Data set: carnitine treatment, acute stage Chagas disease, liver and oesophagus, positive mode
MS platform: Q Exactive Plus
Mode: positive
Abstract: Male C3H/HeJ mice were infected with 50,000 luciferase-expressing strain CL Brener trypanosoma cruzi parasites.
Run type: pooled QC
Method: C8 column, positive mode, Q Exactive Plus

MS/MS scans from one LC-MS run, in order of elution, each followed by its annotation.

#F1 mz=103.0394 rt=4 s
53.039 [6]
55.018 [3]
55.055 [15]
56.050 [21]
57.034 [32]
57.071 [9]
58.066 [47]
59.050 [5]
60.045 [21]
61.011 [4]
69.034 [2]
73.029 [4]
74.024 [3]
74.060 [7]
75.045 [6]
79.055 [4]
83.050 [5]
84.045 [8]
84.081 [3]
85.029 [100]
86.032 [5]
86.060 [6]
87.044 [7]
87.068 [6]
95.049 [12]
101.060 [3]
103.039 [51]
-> Composition C4H7O3+; not identified further. (p = 0.92).
Fragment ions: 103.039 precursor; 85.029 C4H5O2+ (H2O lost); 75.045 C3H7O2+ (CO lost); 59.050 C3H7O+ (CO2 lost); 57.034 C3H5O+ (CH2O2 lost)

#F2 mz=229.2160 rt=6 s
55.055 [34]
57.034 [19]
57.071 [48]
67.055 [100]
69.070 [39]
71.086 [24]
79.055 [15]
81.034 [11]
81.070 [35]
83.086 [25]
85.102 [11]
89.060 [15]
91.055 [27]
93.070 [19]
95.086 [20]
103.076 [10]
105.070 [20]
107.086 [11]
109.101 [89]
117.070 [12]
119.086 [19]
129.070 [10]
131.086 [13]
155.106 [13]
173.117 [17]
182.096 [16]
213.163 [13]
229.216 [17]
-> Best formula C14H28O2 as [M+H]+; not identified further.
Fragment ions: 229.216 precursor; 109.101 C8H13+; 107.086 C8H11+; 103.076 C5H11O2+; 95.086 C7H11+; 93.070 C7H9+; 85.102 C6H13+; 83.086 C6H11+; 81.070 C6H9+; 79.055 C6H7+; 71.086 C5H11+; 69.070 C5H9+; 67.055 C5H7+; 57.071 C4H9+; 57.034 C3H5O+; 55.055 C4H7+

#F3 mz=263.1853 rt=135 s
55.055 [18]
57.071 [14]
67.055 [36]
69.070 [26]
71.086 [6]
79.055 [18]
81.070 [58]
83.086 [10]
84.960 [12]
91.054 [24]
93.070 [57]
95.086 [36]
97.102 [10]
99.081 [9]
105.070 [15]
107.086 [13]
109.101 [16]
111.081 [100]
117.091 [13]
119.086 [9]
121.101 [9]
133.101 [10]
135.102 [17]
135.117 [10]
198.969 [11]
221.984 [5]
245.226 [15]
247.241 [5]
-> Ion C13H27O5+, likely [M+H]+ of C13H26O5; structure open. (p = 0.96).
Fragment ions: 135.117 C10H15+; 135.102 C6H15O3+; 133.101 C10H13+; 121.101 C9H13+; 119.086 C9H11+; 117.091 C6H13O2+; 111.081 C7H11O+; 109.101 C8H13+; 107.086 C8H11+; 105.070 C8H9+; 99.081 C6H11O+; 97.102 C7H13+; 95.086 C7H11+; 93.070 C7H9+; 91.054 C7H7+; 83.086 C6H11+; 81.070 C6H9+; 79.055 C6H7+; 71.086 C5H11+; 69.070 C5H9+; 67.055 C5H7+; 57.071 C4H9+; 55.055 C4H7+

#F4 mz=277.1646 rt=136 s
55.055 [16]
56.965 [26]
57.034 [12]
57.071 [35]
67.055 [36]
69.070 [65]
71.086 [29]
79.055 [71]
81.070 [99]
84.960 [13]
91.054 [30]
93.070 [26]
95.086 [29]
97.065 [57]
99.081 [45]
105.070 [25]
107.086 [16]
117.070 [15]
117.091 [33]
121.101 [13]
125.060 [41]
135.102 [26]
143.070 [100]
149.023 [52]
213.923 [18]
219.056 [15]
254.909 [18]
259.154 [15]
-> Ion C13H25O6+, likely [M+H]+ of C13H24O6; structure open. (p = 0.94).
Fragment ions: 259.154 C13H23O5+ (H2O lost); 143.070 C7H11O3+; 135.102 C6H15O3+; 125.060 C7H9O2+; 121.101 C9H13+; 117.091 C6H13O2+; 117.070 C9H9+; 107.086 C8H11+; 105.070 C8H9+; 99.081 C6H11O+; 97.065 C6H9O+; 95.086 C7H11+; 93.070 C7H9+; 91.054 C7H7+; 81.070 C6H9+; 79.055 C6H7+; 71.086 C5H11+; 69.070 C5H9+; 67.055 C5H7+; 57.071 C4H9+; 57.034 C3H5O+; 55.055 C4H7+

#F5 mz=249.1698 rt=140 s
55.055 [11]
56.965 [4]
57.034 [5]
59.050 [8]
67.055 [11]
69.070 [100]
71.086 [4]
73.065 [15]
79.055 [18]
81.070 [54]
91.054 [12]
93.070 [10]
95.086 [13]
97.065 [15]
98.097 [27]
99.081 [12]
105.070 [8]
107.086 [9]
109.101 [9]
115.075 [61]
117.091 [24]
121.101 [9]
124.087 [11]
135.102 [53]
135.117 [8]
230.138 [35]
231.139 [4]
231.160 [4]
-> Best ion formula, uncertain: C12H25O5+. (p = 0.63).
Fragment ions: 231.160 C12H23O4+ (H2O lost); 135.117 C10H15+; 135.102 C6H15O3+; 121.101 C9H13+; 117.091 C6H13O2+; 115.075 C6H11O2+; 109.101 C8H13+; 107.086 C8H11+; 105.070 C8H9+; 99.081 C6H11O+; 97.065 C6H9O+; 95.086 C7H11+; 93.070 C7H9+; 91.054 C7H7+; 81.070 C6H9+; 79.055 C6H7+; 73.065 C4H9O+; 71.086 C5H11+; 69.070 C5H9+; 67.055 C5H7+; 59.050 C3H7O+; 57.034 C3H5O+; 55.055 C4H7+

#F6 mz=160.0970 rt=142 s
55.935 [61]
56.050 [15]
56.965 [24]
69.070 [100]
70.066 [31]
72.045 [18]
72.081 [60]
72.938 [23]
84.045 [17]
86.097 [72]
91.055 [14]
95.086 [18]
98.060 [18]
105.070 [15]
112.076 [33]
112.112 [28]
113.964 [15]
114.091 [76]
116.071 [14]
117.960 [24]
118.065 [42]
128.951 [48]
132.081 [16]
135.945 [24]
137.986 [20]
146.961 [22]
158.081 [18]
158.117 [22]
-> Composition C7H14NO3+; not identified further. (p = 0.92).
Fragment ions: 116.071 C5H10NO2+ (C2H4O lost); 114.091 C6H12NO+ (CH2O2 lost); 112.076 C6H10NO+ (CH4O2 lost); 98.060 C5H8NO+ (C2H6O2 lost); 86.097 C5H12N+ (C2H2O3 lost); 84.045 C4H6NO+ (C3H8O2 lost); 72.081 C4H10N+ (C3H4O3 lost); 72.045 C3H6NO+ (C4H8O2 lost); 70.066 C4H8N+ (C3H6O3 lost); 69.070 C5H9+ (C2H5NO3 lost); 56.050 C3H6N+

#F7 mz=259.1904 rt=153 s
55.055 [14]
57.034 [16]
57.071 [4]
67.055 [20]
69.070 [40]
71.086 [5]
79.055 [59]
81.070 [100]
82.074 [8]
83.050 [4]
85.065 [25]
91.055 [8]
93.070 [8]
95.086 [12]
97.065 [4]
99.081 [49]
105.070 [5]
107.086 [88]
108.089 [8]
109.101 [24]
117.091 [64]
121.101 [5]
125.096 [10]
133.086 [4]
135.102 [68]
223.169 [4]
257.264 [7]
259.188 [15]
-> Ion C14H27O4+, likely [M+H]+ of C14H26O4; structure open. (p = 0.91).
Fragment ions: 223.169 C14H23O2+ (2 H2O lost); 135.102 C6H15O3+; 125.096 C8H13O+; 121.101 C9H13+; 117.091 C6H13O2+; 109.101 C8H13+; 107.086 C8H11+; 105.070 C8H9+; 99.081 C6H11O+; 95.086 C7H11+; 93.070 C7H9+; 91.055 C7H7+; 85.065 C5H9O+; 83.050 C5H7O+; 81.070 C6H9+; 79.055 C6H7+; 71.086 C5H11+; 69.070 C5H9+; 67.055 C5H7+; 57.034 C3H5O+; 55.055 C4H7+

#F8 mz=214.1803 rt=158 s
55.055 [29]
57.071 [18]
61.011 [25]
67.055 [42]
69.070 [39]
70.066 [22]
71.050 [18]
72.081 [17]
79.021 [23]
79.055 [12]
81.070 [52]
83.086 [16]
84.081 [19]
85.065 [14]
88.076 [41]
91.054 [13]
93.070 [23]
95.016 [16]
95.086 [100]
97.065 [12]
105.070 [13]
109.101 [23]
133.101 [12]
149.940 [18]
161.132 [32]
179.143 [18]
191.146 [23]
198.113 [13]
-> Composition C12H24NO2+; not identified further. (p = 0.95).
Fragment ions: 179.143 C12H19O+ (H2O + NH3 lost); 161.132 C12H17+ (2 H2O + NH3 lost); 133.101 C10H13+ (C2H11NO2 lost); 109.101 C8H13+; 105.070 C8H9+; 97.065 C6H9O+; 95.086 C7H11+; 93.070 C7H9+; 91.054 C7H7+; 85.065 C5H9O+; 83.086 C6H11+; 81.070 C6H9+; 79.055 C6H7+; 71.050 C4H7O+; 69.070 C5H9+; 67.055 C5H7+; 57.071 C4H9+; 55.055 C4H7+

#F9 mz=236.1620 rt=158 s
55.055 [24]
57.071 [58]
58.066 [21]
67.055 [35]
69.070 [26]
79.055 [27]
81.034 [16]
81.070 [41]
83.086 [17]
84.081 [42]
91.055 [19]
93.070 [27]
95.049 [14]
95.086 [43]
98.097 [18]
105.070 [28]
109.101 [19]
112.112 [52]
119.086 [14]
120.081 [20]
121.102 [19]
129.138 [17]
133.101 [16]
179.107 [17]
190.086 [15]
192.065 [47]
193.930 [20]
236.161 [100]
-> Composition C12H23NNaO2+; not identified further. Another ion of the same compound would help confirm this. (p = 0.93).
Fragment ions: 236.161 precursor; 133.101 C10H13+; 121.102 C9H13+; 120.081 C8H10N+; 119.086 C9H11+; 112.112 C7H14N+; 109.101 C8H13+; 105.070 C8H9+; 98.097 C6H12N+; 95.086 C7H11+; 95.049 C6H7O+; 93.070 C7H9+; 91.055 C7H7+; 84.081 C5H10N+; 83.086 C6H11+; 81.070 C6H9+; 81.034 C5H5O+; 79.055 C6H7+; 69.070 C5H9+; 67.055 C5H7+; 58.066 C3H8N+; 57.071 C4H9+; 55.055 C4H7+

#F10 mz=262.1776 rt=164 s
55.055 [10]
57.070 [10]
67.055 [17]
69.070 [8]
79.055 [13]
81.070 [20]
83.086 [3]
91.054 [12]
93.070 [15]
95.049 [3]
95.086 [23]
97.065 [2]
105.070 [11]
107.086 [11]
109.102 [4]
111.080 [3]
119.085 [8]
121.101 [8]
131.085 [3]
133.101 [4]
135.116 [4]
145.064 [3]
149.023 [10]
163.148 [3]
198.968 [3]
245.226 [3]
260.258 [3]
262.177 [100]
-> Composition C14H25NNaO2+; not identified further. Another ion of the same compound would help confirm this. (p = 0.94).
Fragment ions: 262.177 precursor; 163.148 C12H19+ (C2H6NNaO2 lost); 135.116 C10H15+; 133.101 C10H13+; 131.085 C10H11+; 121.101 C9H13+; 119.085 C9H11+; 111.080 C7H11O+; 109.102 C8H13+; 107.086 C8H11+; 105.070 C8H9+; 97.065 C6H9O+; 95.086 C7H11+; 95.049 C6H7O+; 93.070 C7H9+; 91.054 C7H7+; 83.086 C6H11+; 81.070 C6H9+; 79.055 C6H7+; 69.070 C5H9+; 67.055 C5H7+; 57.070 C4H9+; 55.055 C4H7+

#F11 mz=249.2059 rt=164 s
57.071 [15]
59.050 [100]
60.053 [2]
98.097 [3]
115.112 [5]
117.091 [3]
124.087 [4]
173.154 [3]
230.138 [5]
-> Ion C13H29O4+, likely [M+H]+ of C13H28O4; structure open. Class: Organooxygen compounds. (p = 0.99).
Possible structures for C13H28O4 [M+H]+ (probability): Tri(propylene glycol) butyl ether, CCCCOCC(C)OCC(C)OCC(C)O 0.11; 2-[2-(2-butoxypropoxy)propoxy]propan-1-ol, CCCCOC(C)COC(C)COC(C)CO 0.04; 3-[3-(3-butoxypropoxy)propoxy]propan-1-ol, CCCCOCCCOCCCOCCCO 0.03; not listed 0.82
Fragment ions: 115.112 C7H15O+; 59.050 C3H7O+; 57.071 C4H9+

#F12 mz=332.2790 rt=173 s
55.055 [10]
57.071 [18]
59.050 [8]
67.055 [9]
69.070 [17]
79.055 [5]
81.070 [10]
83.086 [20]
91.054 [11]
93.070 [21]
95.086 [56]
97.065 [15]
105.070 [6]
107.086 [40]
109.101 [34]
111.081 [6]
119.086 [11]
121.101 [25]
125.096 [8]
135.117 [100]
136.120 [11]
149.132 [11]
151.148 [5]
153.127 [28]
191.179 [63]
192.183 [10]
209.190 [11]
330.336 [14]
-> Composition C18H38NO4+; not identified further. (p = 0.98).
Fragment ions: 153.127 C10H17O+; 151.148 C11H19+; 149.132 C11H17+; 135.117 C10H15+; 125.096 C8H13O+; 121.101 C9H13+; 119.086 C9H11+; 111.081 C7H11O+; 109.101 C8H13+; 107.086 C8H11+; 105.070 C8H9+; 97.065 C6H9O+; 95.086 C7H11+; 93.070 C7H9+; 91.054 C7H7+; 83.086 C6H11+; 81.070 C6H9+; 79.055 C6H7+; 69.070 C5H9+; 67.055 C5H7+; 59.050 C3H7O+; 57.071 C4H9+; 55.055 C4H7+

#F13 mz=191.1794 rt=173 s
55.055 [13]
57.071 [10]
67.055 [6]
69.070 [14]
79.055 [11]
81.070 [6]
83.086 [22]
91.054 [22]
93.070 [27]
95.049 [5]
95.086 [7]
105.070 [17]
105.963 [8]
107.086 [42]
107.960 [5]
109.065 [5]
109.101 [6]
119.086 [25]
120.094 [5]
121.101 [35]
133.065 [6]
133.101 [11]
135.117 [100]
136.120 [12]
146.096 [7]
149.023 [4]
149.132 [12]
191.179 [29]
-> Composition C14H23+; not identified further. Possibly formed in the source. (p = 1.00) Co-elutes with F12, which gives this ion as a fragment: possibly formed in the source.
Fragment ions: 191.179 precursor; 149.132 C11H17+ (C3H6 lost); 135.117 C10H15+ (C4H8 lost); 133.101 C10H13+ (C4H10 lost); 121.101 C9H13+ (C5H10 lost); 119.086 C9H11+ (C5H12 lost); 109.101 C8H13+ (C6H10 lost); 107.086 C8H11+ (C6H12 lost); 105.070 C8H9+ (C6H14 lost); 95.086 C7H11+ (C7H12 lost); 93.070 C7H9+ (C7H14 lost); 91.054 C7H7+; 83.086 C6H11+; 81.070 C6H9+; 79.055 C6H7+; 69.070 C5H9+; 67.055 C5H7+; 57.071 C4H9+; 55.055 C4H7+

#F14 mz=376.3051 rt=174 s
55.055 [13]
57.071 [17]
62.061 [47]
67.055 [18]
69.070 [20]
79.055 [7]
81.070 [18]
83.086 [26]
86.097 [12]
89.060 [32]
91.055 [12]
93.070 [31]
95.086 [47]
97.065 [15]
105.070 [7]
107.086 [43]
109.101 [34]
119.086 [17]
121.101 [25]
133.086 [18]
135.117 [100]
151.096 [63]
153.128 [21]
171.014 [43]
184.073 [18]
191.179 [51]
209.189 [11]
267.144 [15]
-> Composition C20H42NO5+; not identified further. (p = 0.93).
Fragment ions: 191.179 C14H23+; 153.128 C10H17O+; 151.096 C6H15O4+; 135.117 C10H15+; 121.101 C9H13+; 119.086 C9H11+; 109.101 C8H13+; 107.086 C8H11+; 105.070 C8H9+; 97.065 C6H9O+; 95.086 C7H11+; 93.070 C7H9+; 91.055 C7H7+; 83.086 C6H11+; 81.070 C6H9+; 79.055 C6H7+; 69.070 C5H9+; 67.055 C5H7+; 57.071 C4H9+; 55.055 C4H7+

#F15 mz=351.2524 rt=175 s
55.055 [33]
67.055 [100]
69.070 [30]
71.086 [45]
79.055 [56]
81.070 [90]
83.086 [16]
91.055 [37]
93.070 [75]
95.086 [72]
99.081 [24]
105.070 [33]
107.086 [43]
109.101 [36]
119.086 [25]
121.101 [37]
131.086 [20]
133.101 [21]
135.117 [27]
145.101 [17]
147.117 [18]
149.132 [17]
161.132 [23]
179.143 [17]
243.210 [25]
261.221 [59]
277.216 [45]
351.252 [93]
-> Composition C21H35O4+; not identified further. (p = 1.00).
Fragment ions: 351.252 precursor; 179.143 C12H19O+; 161.132 C12H17+; 149.132 C11H17+; 147.117 C11H15+; 145.101 C11H13+; 135.117 C10H15+; 133.101 C10H13+; 131.086 C10H11+; 121.101 C9H13+; 119.086 C9H11+; 109.101 C8H13+; 107.086 C8H11+; 105.070 C8H9+; 99.081 C6H11O+; 95.086 C7H11+; 93.070 C7H9+; 91.055 C7H7+; 83.086 C6H11+; 81.070 C6H9+; 79.055 C6H7+; 71.086 C5H11+; 69.070 C5H9+; 67.055 C5H7+; 55.055 C4H7+

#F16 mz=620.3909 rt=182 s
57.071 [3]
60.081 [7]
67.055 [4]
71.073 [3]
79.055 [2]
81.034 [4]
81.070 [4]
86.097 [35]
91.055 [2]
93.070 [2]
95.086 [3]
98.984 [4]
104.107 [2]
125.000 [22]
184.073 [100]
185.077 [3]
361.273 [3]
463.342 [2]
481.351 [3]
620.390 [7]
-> Composition C31H59NO9P+; not identified further. Class: Glycerophospholipids. (p = 0.99).
Fragment ions: 620.390 precursor; 184.073 C5H15NO4P+; 125.000 C2H6O4P+; 86.097 C5H12N+; 67.055 C5H7+; 60.081 C3H10N+

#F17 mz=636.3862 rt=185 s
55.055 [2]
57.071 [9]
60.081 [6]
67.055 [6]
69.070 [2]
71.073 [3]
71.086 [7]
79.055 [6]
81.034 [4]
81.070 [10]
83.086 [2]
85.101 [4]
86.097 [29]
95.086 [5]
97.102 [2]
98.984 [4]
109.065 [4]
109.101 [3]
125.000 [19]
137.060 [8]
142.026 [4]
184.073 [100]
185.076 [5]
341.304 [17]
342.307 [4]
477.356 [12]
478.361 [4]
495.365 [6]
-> Composition C31H59NO10P+; not identified further. (p = 0.99).
Fragment ions: 184.073 C5H15NO4P+; 142.026 C2H9NO4P+; 137.060 C8H9O2+; 125.000 C2H6O4P+; 109.065 C7H9O+; 95.086 C7H11+; 86.097 C5H12N+; 81.070 C6H9+; 79.055 C6H7+; 71.086 C5H11+; 67.055 C5H7+; 60.081 C3H10N+; 57.071 C4H9+

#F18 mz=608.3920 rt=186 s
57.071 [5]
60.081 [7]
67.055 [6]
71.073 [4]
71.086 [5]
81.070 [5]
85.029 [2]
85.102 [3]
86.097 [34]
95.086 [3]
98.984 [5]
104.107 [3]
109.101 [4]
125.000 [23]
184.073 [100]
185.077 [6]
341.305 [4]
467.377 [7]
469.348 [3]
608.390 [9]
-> Composition C30H59NO9P+; not identified further. Class: Glycerophospholipids. (p = 0.98).
Fragment ions: 608.390 precursor; 341.305 C21H41O3+; 184.073 C5H15NO4P+; 125.000 C2H6O4P+; 98.984 H4O4P+; 86.097 C5H12N+; 81.070 C6H9+; 71.086 C5H11+; 67.055 C5H7+; 60.081 C3H10N+; 57.071 C4H9+

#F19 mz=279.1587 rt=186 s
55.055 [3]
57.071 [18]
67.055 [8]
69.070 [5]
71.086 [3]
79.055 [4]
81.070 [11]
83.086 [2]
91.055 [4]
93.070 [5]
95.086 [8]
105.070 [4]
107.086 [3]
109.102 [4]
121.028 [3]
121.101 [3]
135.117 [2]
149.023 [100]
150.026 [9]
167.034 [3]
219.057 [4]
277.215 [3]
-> Formula C16H22O4, ion [M+H]+. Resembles Dibutyl phthalate (O=C(OCCCC)c1ccccc1C(=O)OCCCC) but not peak for peak; possibly an isomer.
Fragment ions: 167.034 C8H7O4+; 149.023 C8H5O3+; 135.117 C10H15+; 121.101 C9H13+; 121.028 C7H5O2+; 109.102 C8H13+; 105.070 C8H9+; 95.086 C7H11+; 81.070 C6H9+; 79.055 C6H7+; 69.070 C5H9+; 67.055 C5H7+; 57.071 C4H9+; 55.055 C4H7+

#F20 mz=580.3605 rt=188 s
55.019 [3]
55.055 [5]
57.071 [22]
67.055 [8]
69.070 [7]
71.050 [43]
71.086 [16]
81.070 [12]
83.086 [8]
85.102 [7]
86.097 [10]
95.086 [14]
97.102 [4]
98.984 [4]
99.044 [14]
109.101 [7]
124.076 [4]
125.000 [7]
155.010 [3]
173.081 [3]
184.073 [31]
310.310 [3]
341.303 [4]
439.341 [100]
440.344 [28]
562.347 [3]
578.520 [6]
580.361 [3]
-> Composition C28H55NO9P+; not identified further. Class: Glycerophospholipids. (p = 0.93).
Fragment ions: 580.361 precursor; 439.341 C26H47O5+; 184.073 C5H15NO4P+; 125.000 C2H6O4P+; 124.076 C7H10NO+; 109.101 C8H13+; 99.044 C5H7O2+; 98.984 H4O4P+; 95.086 C7H11+; 86.097 C5H12N+; 85.102 C6H13+; 83.086 C6H11+; 81.070 C6H9+; 71.086 C5H11+; 71.050 C4H7O+; 69.070 C5H9+; 67.055 C5H7+; 57.071 C4H9+; 55.055 C4H7+
